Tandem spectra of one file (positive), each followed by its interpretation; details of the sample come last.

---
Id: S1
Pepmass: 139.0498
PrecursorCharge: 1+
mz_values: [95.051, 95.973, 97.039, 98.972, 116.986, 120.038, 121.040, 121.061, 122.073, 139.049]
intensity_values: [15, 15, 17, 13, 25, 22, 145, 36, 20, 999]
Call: Ion C6H7N2O2+, likely [M+H]+ of C6H6N2O2; structure open. (p = 0.95). Retention 22 s.
Chance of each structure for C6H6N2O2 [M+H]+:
- Urocanic acid, O=C(O)C=Cc1cnc[nH]1: 34%
- other: 66%
Peak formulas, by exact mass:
- 97.039: C4H5N2O+ loss of C2H2O
- 121.040: C6H5N2O+ loss of H2O
- 139.049: C6H7N2O2+ precursor

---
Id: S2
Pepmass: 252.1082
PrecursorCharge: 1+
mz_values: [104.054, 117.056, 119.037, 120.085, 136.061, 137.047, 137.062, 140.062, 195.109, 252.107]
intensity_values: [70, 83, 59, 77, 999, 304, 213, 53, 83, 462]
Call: Ion C10H14N5O3+, likely [M+H]+ of C10H13N5O3; structure open. (p = 0.90). Retention 22 s.
Chance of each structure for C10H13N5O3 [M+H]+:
- cordycepin, Nc1ncnc2c1ncn2C1OC(CO)CC1O: 26%
- Deoxyadenosine, Nc1ncnc2c1ncn2C1CC(O)C(CO)O1: 8%
- 5'-deoxyadenosine, CC1OC(n2cnc3c(N)ncnc32)C(O)C1O: 5%
- Oxetanocin A, Nc1ncnc2c1ncn2C1OC(CO)C1CO: 5%
- other: 56%
Peak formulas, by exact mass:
- 136.061: C5H6N5+
- 137.047: C7H7NO2+•
- 252.107: C10H14N5O3+ precursor

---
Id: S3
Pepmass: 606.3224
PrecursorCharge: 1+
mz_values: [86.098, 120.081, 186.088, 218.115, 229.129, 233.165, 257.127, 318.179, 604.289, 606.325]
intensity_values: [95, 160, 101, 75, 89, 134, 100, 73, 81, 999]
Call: Ion C28H44N7O8+, likely [M+H]+ of C28H43N7O8; structure open. Likely class: Polypeptides. (p = 0.93). Retention 157 s.
Peak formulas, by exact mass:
- 120.081: C8H10N+
- 186.088: C7H12N3O3+
- 218.115: C9H12N7+
- 229.129: C9H17N4O3+
- 233.165: C14H21N2O+
- 606.325: C28H44N7O8+ precursor

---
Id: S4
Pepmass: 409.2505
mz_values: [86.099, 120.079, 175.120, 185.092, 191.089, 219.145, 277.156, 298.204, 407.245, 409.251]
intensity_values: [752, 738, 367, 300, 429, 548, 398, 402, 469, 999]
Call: Unassigned. Retention 187 s.

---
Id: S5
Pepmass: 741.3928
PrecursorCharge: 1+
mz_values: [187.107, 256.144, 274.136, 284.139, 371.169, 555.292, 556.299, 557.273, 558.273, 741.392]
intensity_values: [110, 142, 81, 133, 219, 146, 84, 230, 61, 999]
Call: Ion C36H53N8O9+, likely [M+H]+ of C36H52N8O9; structure open. Likely class: Polypeptides. (p = 0.93). Retention 212 s.
Peak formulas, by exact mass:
- 187.107: C8H15N2O3+
- 256.144: C15H18N3O+
- 274.136: C6H20N5O7+
- 284.139: C16H18N3O2+
- 741.392: C36H53N8O9+ precursor

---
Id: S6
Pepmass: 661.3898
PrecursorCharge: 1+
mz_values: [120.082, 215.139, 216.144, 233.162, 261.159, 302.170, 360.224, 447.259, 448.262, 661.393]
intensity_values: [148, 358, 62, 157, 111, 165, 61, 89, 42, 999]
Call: Ion C33H53N6O8+, likely [M+H]+ of C33H52N6O8; structure open. Likely class: Polypeptides. (p = 0.93). Retention 215 s.
Chance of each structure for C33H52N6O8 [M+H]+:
- CC(C)CC(NC(=O)C(N)Cc1ccccc1)C(=O)NC(C(=O)NC(CO)C(=O)N1CCCC1C(=O)NC(C(=O)O)C(C)C)C(C)C (in silico): 9%
- CCC(C)C(NC(=O)C(N)Cc1ccccc1)C(=O)NC(C(=O)NC(CO)C(=O)N1CCCC1C(=O)NC(C(=O)O)C(C)C)C(C)C (in silico): 5%
- other: 86%
Peak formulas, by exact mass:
- 215.139: C10H19N2O3+
- 261.159: C15H21N2O2+
- 302.170: C13H24N3O5+
- 360.224: C15H30N5O5+
- 447.259: C23H35N4O5+
- 661.393: C33H53N6O8+ precursor

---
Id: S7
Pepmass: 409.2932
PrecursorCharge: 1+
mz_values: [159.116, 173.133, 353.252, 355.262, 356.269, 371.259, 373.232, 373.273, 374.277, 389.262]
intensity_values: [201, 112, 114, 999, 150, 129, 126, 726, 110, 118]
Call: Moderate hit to Muricholic acid, CC(CCC(=O)O)C1CCC2C3C(O)C(O)C4CC(O)CCC4(C)C3CCC12C; C24H40O5 as [M+H]+. The formula is firmer than the structure. Alternative with the same formula: cholic acid (CC(CCC(=O)O)C1CCC2C3C(O)CC4CC(O)CCC4(C)C3CC(O)C12C). Compound class: Lipids and lipid-like molecules / Steroids and steroid derivatives. Retention 337 s.
Peak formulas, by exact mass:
- 159.116: C12H15+
- 173.133: C13H17+
- 355.262: C24H35O2+ loss of 3 H2O
- 356.269: C24H36O2+•
- 373.273: C24H37O3+ loss of 2 H2O

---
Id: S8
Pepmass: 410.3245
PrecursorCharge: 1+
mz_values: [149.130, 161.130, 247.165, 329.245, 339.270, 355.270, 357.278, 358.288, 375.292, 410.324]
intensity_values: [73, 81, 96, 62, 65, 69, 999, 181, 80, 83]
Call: Composition C24H44NO4+; not identified further. Likely class: Steroids and steroid derivatives. (p = 1.00). Retention 416 s.
Peak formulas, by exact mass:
- 357.278: C24H37O2+ loss of 2 H2O + NH3
- 410.324: C24H44NO4+ precursor

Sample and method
Species: Mus musculus
Instrument: maXis
Sample metadata: treatment: high-fat diet; antibiotics: none; material: feces; strain: C57Bl/6; health: T1d, NASH driven HCC; time: 6 months; method: reverse phase C18, ESI positive, maXis Impact HD; extract: ethanol-water (9:1)
Study: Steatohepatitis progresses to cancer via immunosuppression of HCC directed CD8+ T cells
Tags: Steatohepatitis, cancer, immunosuppression, NASH, NAFLD, HCC
